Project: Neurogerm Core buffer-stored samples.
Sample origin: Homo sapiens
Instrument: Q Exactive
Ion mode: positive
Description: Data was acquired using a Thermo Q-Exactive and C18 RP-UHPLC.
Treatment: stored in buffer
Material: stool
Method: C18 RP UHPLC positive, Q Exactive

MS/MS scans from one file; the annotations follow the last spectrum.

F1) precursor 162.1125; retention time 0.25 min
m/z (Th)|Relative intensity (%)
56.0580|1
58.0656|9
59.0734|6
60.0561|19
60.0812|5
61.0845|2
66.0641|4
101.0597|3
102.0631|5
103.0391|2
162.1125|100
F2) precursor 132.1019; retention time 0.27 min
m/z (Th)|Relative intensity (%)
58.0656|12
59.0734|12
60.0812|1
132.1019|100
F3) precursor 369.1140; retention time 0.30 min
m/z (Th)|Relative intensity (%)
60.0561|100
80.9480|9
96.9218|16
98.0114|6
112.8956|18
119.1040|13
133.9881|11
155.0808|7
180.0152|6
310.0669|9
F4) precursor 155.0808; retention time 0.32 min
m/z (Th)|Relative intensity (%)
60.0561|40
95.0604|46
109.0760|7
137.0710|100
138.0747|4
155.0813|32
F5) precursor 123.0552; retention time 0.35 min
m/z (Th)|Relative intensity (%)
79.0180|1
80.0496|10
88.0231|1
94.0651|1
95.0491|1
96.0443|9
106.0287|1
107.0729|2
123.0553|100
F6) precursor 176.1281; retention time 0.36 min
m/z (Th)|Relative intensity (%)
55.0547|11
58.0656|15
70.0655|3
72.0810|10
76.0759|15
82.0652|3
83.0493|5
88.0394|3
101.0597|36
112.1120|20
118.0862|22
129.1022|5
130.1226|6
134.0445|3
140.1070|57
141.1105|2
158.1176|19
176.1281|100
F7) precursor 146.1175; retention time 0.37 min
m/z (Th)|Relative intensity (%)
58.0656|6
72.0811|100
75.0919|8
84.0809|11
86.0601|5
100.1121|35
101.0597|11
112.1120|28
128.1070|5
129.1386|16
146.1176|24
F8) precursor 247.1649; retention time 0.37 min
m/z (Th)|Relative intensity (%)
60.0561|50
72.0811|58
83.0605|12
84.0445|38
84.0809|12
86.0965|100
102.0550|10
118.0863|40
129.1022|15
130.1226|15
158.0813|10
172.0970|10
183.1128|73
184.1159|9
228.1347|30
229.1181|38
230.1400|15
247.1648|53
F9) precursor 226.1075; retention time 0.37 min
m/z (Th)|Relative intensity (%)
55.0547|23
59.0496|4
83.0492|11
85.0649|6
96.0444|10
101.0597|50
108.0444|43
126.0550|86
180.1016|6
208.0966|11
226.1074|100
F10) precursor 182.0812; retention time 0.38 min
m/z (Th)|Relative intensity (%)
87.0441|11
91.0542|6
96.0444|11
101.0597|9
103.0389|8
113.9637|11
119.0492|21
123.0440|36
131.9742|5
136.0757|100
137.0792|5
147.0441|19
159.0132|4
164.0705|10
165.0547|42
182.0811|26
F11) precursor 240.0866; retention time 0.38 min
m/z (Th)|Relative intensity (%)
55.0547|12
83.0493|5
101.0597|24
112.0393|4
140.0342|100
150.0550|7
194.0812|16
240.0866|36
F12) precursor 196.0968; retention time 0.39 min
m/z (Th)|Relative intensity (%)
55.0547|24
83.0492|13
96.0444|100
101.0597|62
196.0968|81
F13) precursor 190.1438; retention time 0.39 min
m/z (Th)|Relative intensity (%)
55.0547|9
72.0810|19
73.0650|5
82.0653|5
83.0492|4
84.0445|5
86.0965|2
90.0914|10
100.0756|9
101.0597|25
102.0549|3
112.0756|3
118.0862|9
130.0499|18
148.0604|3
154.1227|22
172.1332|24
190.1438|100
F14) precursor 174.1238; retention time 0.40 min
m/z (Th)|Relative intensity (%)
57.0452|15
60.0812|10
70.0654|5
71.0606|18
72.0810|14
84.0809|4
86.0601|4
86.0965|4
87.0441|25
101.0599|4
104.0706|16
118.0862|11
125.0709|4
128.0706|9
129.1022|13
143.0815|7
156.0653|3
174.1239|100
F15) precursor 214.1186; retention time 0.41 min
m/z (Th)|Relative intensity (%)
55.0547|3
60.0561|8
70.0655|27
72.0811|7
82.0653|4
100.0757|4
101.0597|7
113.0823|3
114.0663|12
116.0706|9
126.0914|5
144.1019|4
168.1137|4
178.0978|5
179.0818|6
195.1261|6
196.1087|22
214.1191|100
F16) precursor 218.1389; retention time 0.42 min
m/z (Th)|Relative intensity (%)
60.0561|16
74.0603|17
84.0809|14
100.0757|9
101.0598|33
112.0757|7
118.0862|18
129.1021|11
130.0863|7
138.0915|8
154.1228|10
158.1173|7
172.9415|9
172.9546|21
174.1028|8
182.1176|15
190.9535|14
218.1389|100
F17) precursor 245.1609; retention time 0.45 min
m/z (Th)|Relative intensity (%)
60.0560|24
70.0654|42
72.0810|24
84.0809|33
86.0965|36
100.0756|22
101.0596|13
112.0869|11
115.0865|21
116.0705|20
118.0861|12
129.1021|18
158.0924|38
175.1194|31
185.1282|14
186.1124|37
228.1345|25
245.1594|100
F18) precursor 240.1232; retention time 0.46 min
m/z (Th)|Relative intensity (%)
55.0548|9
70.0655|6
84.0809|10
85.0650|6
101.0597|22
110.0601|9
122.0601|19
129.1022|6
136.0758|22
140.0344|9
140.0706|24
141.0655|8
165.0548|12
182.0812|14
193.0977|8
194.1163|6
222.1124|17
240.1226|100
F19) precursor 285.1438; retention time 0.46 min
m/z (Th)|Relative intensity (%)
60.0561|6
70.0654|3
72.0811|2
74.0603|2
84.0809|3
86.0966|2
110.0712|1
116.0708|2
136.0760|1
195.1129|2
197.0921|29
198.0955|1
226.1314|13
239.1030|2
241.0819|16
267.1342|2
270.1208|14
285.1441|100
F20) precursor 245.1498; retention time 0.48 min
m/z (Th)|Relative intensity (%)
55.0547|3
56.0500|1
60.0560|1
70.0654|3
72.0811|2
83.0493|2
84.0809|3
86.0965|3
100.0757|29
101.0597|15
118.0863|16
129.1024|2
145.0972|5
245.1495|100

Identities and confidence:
F1 (162.1125): Ion formula C7H16NO3+; adduct and structure open.
F2 (132.1019): Ion C6H14NO2+, likely [M+H]+ of C6H13NO2; structure open.
F3 (369.1140): Unknown.
F4 (155.0808): Ion C7H11N2O2+, likely [M+H]+ of C7H10N2O2; structure open.
F5 (123.0552): Ion formula C6H7N2O+; adduct and structure open.
F6 (176.1281): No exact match. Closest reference: a known compound, CC(CO)NCCCC(=O)O ([M+H]+ 162.1125), shifted by +14.0157 (+CH2). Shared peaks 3, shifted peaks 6. Ion C8H18NO3+, neutral C8H17NO3. The link is tentative.
F7 (146.1175): Ion formula C7H16NO2+; adduct and structure open.
F8 (247.1649): Ion C11H23N2O4+, likely [M+H]+ of C11H22N2O4; structure open.
F9 (226.1075): Ion C11H16NO4+, likely [M+H]+ of C11H15NO4; structure open.
F10 (182.0812): Tentative: Tyrosine (C9H11NO3, [M+H]+), NC(Cc1ccc(O)cc1)C(=O)O, or a close isomer.
F11 (240.0866): Ion C11H14NO5+, likely [M+H]+ of C11H13NO5; structure open.
F12 (196.0968): Ion formula C10H14NO3+; adduct and structure open.
Possible structures for C10H13NO3 [M+H]+ (probability): 5-(4-oxo-1-pyridinyl)pentanoic acid, O=C(O)CCCCn1ccc(=O)cc1 0.14; O=C([O-])CCCC[n+]1cccc(O)c1 (in silico) 0.03; not listed 0.83
F13 (190.1438): Ion C9H20NO3+, likely [M+H]+ of C9H19NO3; structure open.
Possible structures for C9H19NO3 [M+H]+ (probability): CC(O)C(C)NCCCCC(=O)O (in silico) 0.08; 5-(4-hydroxybutylamino)pentanoic acid, O=C(O)CCCCNCCCCO 0.07; not listed 0.85
F14 (174.1238): Ion C7H16N3O2+, likely [M+H]+ of C7H15N3O2; structure open.
Possible structures for C7H15N3O2 [M+H]+ (probability): CN=C(NC)NCCCC(=O)O (in silico) 0.22; not listed 0.78
F15 (214.1186): Ion formula C9H16N3O3+; adduct and structure open.
F16 (218.1389): Ion formula C10H20NO4+; adduct and structure open.
F17 (245.1609): Ion C10H21N4O3+, likely [M+H]+ of C10H20N4O3; structure open. Likely class: Carboxylic acids and derivatives.
Possible structures for C10H20N4O3 [M+H]+ (probability): C4:0 N-Acyl Arginine, CCCC(=O)NC(CCCNC(=N)N)C(=O)O (in silico) 0.07; CC(C)C(=O)NC(CCCNC(=N)N)C(=O)O (in silico) 0.04; not listed 0.89
F18 (240.1232): Ion formula probably C12H18NO4+.
F19 (285.1438): C13H20N2O5, seen as [M+H]+; assigned to Palythene, CC=CNC1=C(OC)C(=NCC(=O)O)CC(O)(CO)C1. Likely class: Carboxylic acids and derivatives.
Possible structures for C13H20N2O5 [M+H]+ (probability): Palythene, CC=CNC1=C(OC)C(=NCC(=O)O)CC(O)(CO)C1 0.94; not listed 0.06
F20 (245.1498): Ion formula C11H21N2O4+; adduct and structure open.
